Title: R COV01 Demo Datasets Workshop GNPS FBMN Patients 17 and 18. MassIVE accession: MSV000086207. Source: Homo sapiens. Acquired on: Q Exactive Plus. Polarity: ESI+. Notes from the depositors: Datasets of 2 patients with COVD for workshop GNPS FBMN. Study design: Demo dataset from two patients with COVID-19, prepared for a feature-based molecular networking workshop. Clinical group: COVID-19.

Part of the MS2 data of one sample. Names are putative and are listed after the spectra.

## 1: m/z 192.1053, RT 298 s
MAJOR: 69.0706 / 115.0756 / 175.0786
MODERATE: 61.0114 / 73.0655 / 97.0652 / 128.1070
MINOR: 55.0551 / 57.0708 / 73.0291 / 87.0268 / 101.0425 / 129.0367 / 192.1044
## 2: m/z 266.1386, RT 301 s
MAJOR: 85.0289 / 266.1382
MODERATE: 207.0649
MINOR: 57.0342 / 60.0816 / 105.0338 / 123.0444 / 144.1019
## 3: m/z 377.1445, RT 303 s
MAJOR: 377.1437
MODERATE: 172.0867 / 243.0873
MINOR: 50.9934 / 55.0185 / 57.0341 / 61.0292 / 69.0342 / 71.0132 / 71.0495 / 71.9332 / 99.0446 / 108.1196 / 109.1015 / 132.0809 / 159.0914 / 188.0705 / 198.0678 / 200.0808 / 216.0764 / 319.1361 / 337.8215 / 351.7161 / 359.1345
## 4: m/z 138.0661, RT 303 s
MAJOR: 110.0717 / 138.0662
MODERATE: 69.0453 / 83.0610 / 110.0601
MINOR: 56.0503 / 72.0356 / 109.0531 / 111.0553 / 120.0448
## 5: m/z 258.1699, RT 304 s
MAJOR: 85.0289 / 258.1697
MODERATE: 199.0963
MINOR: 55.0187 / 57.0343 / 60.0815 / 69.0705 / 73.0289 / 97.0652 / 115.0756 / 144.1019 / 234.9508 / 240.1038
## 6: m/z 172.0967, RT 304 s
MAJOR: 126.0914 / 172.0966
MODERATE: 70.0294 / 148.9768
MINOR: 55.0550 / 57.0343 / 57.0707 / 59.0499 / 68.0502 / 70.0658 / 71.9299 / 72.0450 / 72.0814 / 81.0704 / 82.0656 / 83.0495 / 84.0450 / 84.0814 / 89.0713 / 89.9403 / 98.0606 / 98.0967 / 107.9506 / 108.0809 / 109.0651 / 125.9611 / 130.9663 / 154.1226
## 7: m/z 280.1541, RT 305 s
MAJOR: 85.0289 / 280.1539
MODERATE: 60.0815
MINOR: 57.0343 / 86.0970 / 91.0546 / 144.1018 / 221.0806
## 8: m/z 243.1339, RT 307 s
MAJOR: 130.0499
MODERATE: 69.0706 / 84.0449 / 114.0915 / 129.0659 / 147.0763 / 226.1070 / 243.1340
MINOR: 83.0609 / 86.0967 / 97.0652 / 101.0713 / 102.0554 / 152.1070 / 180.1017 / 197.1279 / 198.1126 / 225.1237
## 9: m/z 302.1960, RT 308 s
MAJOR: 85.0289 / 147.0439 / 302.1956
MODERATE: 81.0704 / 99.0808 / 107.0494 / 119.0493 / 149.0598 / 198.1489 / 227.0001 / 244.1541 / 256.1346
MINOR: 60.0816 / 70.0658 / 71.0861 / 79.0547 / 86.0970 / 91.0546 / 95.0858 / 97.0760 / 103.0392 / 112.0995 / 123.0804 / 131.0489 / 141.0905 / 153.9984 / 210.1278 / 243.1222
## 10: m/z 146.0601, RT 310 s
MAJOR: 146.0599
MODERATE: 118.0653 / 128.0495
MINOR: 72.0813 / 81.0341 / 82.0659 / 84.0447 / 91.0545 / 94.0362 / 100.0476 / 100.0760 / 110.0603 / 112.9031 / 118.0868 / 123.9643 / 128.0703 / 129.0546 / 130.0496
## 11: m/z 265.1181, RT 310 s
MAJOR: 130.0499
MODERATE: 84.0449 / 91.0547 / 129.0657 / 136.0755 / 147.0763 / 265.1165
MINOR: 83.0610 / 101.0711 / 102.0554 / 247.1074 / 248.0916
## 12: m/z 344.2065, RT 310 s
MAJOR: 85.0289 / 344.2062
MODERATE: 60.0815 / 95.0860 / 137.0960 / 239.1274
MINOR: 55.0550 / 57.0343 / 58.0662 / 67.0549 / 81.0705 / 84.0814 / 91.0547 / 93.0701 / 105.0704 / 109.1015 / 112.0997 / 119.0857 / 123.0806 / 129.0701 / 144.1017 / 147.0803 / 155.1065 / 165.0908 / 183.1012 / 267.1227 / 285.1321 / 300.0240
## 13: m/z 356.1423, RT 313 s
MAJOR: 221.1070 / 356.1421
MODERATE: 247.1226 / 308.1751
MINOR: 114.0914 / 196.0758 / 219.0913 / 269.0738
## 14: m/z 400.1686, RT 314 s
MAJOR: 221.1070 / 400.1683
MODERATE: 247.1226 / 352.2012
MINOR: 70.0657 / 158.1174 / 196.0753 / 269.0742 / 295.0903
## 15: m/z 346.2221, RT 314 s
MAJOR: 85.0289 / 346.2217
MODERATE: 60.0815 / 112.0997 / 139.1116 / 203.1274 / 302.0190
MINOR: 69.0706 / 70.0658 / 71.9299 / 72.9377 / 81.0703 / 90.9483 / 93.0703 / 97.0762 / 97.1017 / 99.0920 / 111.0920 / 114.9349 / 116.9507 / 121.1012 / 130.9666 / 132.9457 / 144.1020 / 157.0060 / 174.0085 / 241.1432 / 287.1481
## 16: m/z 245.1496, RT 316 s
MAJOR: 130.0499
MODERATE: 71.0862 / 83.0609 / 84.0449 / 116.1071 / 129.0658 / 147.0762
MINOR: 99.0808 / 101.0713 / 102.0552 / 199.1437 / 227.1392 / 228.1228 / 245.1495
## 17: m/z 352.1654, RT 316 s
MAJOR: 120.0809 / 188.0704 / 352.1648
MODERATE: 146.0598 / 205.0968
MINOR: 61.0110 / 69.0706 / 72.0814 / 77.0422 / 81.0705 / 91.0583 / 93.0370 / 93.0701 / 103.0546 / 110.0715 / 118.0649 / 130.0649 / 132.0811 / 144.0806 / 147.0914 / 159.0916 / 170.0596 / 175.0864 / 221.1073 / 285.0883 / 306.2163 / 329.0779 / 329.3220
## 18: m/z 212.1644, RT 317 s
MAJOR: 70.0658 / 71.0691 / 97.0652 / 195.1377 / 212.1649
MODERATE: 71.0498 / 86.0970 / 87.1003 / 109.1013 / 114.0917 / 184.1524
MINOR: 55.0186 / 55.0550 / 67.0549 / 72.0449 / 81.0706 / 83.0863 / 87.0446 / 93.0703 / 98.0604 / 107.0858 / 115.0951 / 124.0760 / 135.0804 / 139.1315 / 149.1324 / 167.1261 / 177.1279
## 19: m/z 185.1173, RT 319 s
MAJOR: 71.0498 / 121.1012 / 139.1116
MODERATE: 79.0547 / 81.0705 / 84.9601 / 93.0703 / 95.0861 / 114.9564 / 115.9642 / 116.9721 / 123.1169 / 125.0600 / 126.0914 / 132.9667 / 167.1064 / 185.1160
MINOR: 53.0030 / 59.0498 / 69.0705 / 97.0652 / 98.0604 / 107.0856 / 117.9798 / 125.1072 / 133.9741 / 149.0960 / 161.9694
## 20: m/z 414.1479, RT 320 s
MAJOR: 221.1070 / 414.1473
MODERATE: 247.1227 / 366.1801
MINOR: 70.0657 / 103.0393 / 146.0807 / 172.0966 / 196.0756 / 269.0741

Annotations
1 (192.1053): The ion is C8H18NO2S+.
Peak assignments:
192.1044 C8H18NO2S+ precursor
175.0786 C8H15O2S+ (NH3 lost)
128.1070 C7H14NO+ (CH4OS lost)
115.0756 C6H11O2+ (C2H7NS lost)
97.0652 C6H9O+ (C2H9NOS lost)
87.0268 C4H7S+
73.0655 C4H9O+
69.0706 C5H9+
61.0114 C2H5S+
Candidates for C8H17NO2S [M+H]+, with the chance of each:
6-(2-aminoethylsulfanyl)hexanoic acid, NCCSCCCCCC(=O)O: 0.44
something else: 0.56
2 (266.1386): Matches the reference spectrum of Benzoyl-carnitine. Formula C14H20NO4, ion [M]+, structure C[N+](C)(C)CC(CC(=O)O)OC(=O)c1ccccc1.
Peak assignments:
266.1382 C14H20NO4+ precursor
207.0649 C11H11O4+ (C3H9N lost)
144.1019 C7H14NO2+
123.0444 C7H7O2+
105.0338 C7H5O+ benzoyl
85.0289 C4H5O2+ acylcarnitine marker
60.0816 C3H10N+ protonated trimethylamine
3 (377.1445): C17H20N4O6, seen as [M+H]+. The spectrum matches Riboflavin, Cc1cc2nc3c(=O)[nH]c(=O)nc-3n(CC(O)C(O)C(O)CO)c2cc1C (MSI level 2).
Peak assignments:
377.1437 C17H21N4O6+ precursor
243.0873 C11H15O6+
216.0764 C11H10N3O2+
172.0867 C10H10N3+
99.0446 C5H7O2+
71.0495 C4H7O+
71.0132 C3H3O2+
69.0342 C4H5O+
61.0292 C2H5O2+
57.0341 C3H5O+
55.0185 C3H3O+
4 (138.0661): The ion is C6H8N3O+.
Peak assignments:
138.0662 C6H8N3O+ precursor
111.0553 C5H7N2O+ (HCN lost)
110.0717 C5H8N3+ (CO lost)
83.0610 C4H7N2+ (C2HNO lost)
69.0453 C3H5N2+ (C3H3NO lost)
56.0503 C3H6N+ (C3H2N2O lost)
5 (258.1699): Fragments are those of a acylcarnitine. Mass fits CAR 6:1, C13H23NO4, as [M+H]+.
Peak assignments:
258.1697 C13H24NO4+ precursor
199.0963 C10H15O4+ (C3H9N lost)
97.0652 C6H9O+
85.0289 C4H5O2+
60.0815 C3H10N+
55.0187 C3H3O+
6 (172.0967): The ion is C8H14NO3+.
Peak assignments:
172.0966 C8H14NO3+ precursor
126.0914 C7H12NO+ (CH2O2 lost)
108.0809 C7H10N+ (CH2O2 + H2O lost)
98.0967 C6H12N+ (C2H2O3 lost)
84.0450 C4H6NO+ (C4H8O2 lost)
72.0814 C4H10N+
70.0658 C4H8N+
70.0294 C3H4NO+
68.0502 C4H6N+
59.0499 C3H7O+
7 (280.1541): C15H22NO4, seen as [M]+. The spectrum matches Phenylacetyl-carnitine, C(C(=O)OC(CC(=O)O)C[N+](C)(C)C)c1ccccc1 (MSI level 2).
Peak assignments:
280.1539 C15H22NO4+ precursor
221.0806 C12H13O4+ (C3H9N lost)
144.1018 C7H14NO2+
91.0546 C7H7+ benzyl/tropylium
85.0289 C4H5O2+ acylcarnitine marker
60.0815 C3H10N+ protonated trimethylamine
8 (243.1339): Likely formula C11H18N2O4 ([M+H]+, ion C11H19N2O4+).
Peak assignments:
243.1340 C11H19N2O4+ precursor
147.0763 C5H11N2O3+ (C6H8O lost)
130.0499 C5H8NO3+
129.0659 C5H9N2O2+
114.0915 C6H12NO+
101.0713 C4H9N2O+
97.0652 C6H9O+
84.0449 C4H6NO+
83.0609 C4H7N2+
69.0706 C5H9+
9 (302.1960): Lipid: CAR 8:1;O (C15H27NO5, [M+H]+).
Peak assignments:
302.1956 C15H28NO5+ precursor
198.1489 C11H20NO2+
149.0598 C9H9O2+
147.0439 C9H7O2+
131.0489 C9H7O+
123.0804 C8H11O+
119.0493 C8H7O+
107.0494 C7H7O+
103.0392 C4H7O3+
99.0808 C6H11O+
95.0858 C7H11+
91.0546 C7H7+
86.0970 C5H12N+
85.0289 C4H5O2+
81.0704 C6H9+
79.0547 C6H7+
71.0861 C5H11+
70.0658 C4H8N+
60.0816 C3H10N+
10 (146.0601): The ion is C9H8NO+. May be an in-source fragment.
Peak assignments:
146.0599 C9H8NO+ precursor
128.0495 C9H6N+ (H2O lost)
118.0653 C8H8N+ (CO lost)
91.0545 C7H7+ (C2HNO lost)
81.0341 C5H5O+ (C4H3N lost)
11 (265.1181): [M+H]+ of Phenylacetylglutamine (C13H16N2O4); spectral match. NC(=O)CCC(NC(=O)Cc1ccccc1)C(=O)O.
Peak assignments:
265.1165 C13H17N2O4+ precursor
248.0916 C13H14NO4+ (NH3 lost)
147.0763 C5H11N2O3+
136.0755 C8H10NO+
130.0499 C5H8NO3+
129.0657 C5H9N2O2+
102.0554 C4H8NO2+
101.0711 C4H9N2O+
91.0547 C7H7+ benzyl/tropylium
84.0449 C4H6NO+
83.0610 C4H7N2+
12 (344.2065): Fragments are those of a acylcarnitine. Mass fits CAR 10:2;O2, C17H29NO6, as [M+H]+. Only the carbons, unsaturation and extra oxygens of the chain are known.
Peak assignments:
344.2062 C17H30NO6+ precursor
165.0908 C10H13O2+
147.0803 C10H11O+
144.1017 C7H14NO2+
137.0960 C9H13O+
119.0857 C9H11+
109.1015 C8H13+
95.0860 C7H11+
91.0547 C7H7+
85.0289 C4H5O2+
67.0549 C5H7+
60.0815 C3H10N+
13 (356.1423): Likely formula C19H21N3O2S ([M+H]+, ion C19H22N3O2S+).
Peak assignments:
356.1421 C19H22N3O2S+ precursor
221.1070 C15H13N2+
114.0914 C6H12NO+
Candidates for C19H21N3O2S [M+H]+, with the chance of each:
O=S1c2ccccc2N=C(N2CCN(CCO)CC2)c2ccccc21 (in silico): 0.22
something else: 0.78
14 (400.1686): [M+H]+ of C21H25N3O3S: Quetiapine Sulfoxide, [O-][S+]1c2ccccc2N=C(N2CCN(CCOCCO)CC2)c2ccccc21.
Peak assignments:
400.1683 C21H26N3O3S+ precursor
269.0742 C15H13N2OS+
221.1070 C15H13N2+
Candidates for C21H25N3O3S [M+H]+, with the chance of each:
Quetiapine Sulfoxide, [O-][S+]1c2ccccc2N=C(N2CCN(CCOCCO)CC2)c2ccccc21: 0.95
something else: 0.05
15 (346.2221): Fragments are those of a acylcarnitine. Mass fits CAR 10:1;O2, C17H31NO6, as [M+H]+.
Peak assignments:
346.2217 C17H32NO6+ precursor
241.1432 C13H21O4+
139.1116 C9H15O+
121.1012 C9H13+
93.0703 C7H9+
85.0289 C4H5O2+
81.0703 C6H9+
70.0658 C4H8N+
69.0706 C5H9+
60.0815 C3H10N+
16 (245.1496): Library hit: CCCCCC(=O)NC(CCC(N)=O)C(=O)O; C11H20N2O4; [M+H]+.
Peak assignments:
245.1495 C11H21N2O4+ precursor
228.1228 C11H18NO4+ (NH3 lost)
227.1392 C11H19N2O3+ (H2O lost)
199.1437 C10H19N2O2+ (CH2O2 lost)
147.0762 C5H11N2O3+ (C6H10O lost)
130.0499 C5H8NO3+
129.0658 C5H9N2O2+
116.1071 C6H14NO+
102.0552 C4H8NO2+
101.0713 C4H9N2O+
99.0808 C6H11O+
84.0449 C4H6NO+
83.0609 C4H7N2+
71.0862 C5H11+
17 (352.1654): [M+H]+ of H-phe-trp-oh (C20H21N3O3); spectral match. NC(Cc1ccccc1)C(=O)NC(Cc1c[nH]c2ccccc12)C(=O)O.
Peak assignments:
352.1648 C20H22N3O3+ precursor
205.0968 C11H13N2O2+
188.0704 C11H10NO2+
175.0864 C10H11N2O+
159.0916 C10H11N2+ tryptophan immonium
146.0598 C9H8NO+
130.0649 C9H8N+ indolylmethyl (quinolinium)
120.0809 C8H10N+ phenylalanine immonium
103.0546 C8H7+
18 (212.1644): The ion is C12H22NO2+.
Peak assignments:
212.1649 C12H22NO2+ precursor
195.1377 C12H19O2+ (NH3 lost)
177.1279 C12H17O+ (H2O + NH3 lost)
149.1324 C11H17+ (CH5NO2 lost)
124.0760 C7H10NO+ (C5H12O lost)
114.0917 C6H12NO+ (C6H10O lost)
109.1013 C8H13+
107.0858 C8H11+
98.0604 C5H8NO+
97.0652 C6H9O+
93.0703 C7H9+
87.0446 C4H7O2+
86.0970 C5H12N+
83.0863 C6H11+
81.0706 C6H9+
72.0449 C3H6NO+
71.0498 C4H7O+
70.0658 C4H8N+
67.0549 C5H7+
55.0550 C4H7+
55.0186 C3H3O+
19 (185.1173): The ion is C10H17O3+.
Peak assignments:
185.1160 C10H17O3+ precursor
167.1064 C10H15O2+ (H2O lost)
149.0960 C10H13O+ (2 H2O lost)
139.1116 C9H15O+ (CH2O2 lost)
125.0600 C7H9O2+ (C3H8O lost)
123.1169 C9H15+ (CH2O3 lost)
121.1012 C9H13+ (CH2O2 + H2O lost)
107.0856 C8H11+ (C2H6O3 lost)
97.0652 C6H9O+ (C4H8O2 lost)
95.0861 C7H11+ (C3H6O3 lost)
93.0703 C7H9+ (C3H8O3 lost)
81.0705 C6H9+
79.0547 C6H7+
71.0498 C4H7O+
69.0705 C5H9+
59.0498 C3H7O+
53.0030 C3HO+
20 (414.1479): Likely formula C21H23N3O4S ([M+H]+, ion C21H24N3O4S+).
Peak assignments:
414.1473 C21H24N3O4S+ precursor
221.1070 C15H13N2+
172.0966 C8H14NO3+
Candidates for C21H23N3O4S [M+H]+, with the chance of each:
O=C(O)COCCN1CCN(C2=Nc3ccccc3S(=O)c3ccccc32)CC1 (in silico): 0.20
something else: 0.80
